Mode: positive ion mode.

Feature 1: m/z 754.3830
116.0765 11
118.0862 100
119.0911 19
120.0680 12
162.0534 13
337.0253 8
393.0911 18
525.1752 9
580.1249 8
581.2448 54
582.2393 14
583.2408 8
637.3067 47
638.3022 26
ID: Formula only (level 4): C41H46F3N9O2, [M+H]+. It comes off at 11.1 min.
Peak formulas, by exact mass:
118.0862 C5H12NO2+

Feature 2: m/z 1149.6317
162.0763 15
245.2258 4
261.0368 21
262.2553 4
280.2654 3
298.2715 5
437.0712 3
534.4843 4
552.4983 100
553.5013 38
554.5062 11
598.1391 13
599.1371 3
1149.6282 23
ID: Unassigned. It comes off at 10.5 min.

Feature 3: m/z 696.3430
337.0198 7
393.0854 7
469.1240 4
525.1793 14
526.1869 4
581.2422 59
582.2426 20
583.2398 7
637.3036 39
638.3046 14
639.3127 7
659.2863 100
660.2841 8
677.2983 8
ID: No confident match or formula. It comes off at 11.1 min.

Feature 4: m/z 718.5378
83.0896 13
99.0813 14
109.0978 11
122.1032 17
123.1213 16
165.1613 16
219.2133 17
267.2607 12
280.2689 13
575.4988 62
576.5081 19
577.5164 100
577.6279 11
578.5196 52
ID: Lipid: PE 34:1 (C39H76NO8P, [M+H]+). It comes off at 12.2 min.
Peak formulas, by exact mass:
99.0813 C6H11O+
576.5081 C33H71NO4P+
577.5164 C37H69O4+

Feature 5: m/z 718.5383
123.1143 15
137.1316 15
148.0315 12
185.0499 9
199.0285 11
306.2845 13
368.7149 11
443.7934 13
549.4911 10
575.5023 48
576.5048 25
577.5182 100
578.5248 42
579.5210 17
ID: phosphatidylethanolamine; PE 34:1; C39H76NO8P; [M+H]+. It comes off at 12.3 min.
Peak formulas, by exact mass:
137.1316 C10H17+
575.5023 C37H67O4+
577.5182 C37H69O4+
578.5248 C33H73NO4P+

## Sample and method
Organism or sample type: Solanum tuberosum
Mass spectrometer: maXis Impact
Flesh color: Red
Method: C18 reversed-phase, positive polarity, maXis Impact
Treatment: Steamed
Strain: Mountain Rose
Material: potato tuber
Data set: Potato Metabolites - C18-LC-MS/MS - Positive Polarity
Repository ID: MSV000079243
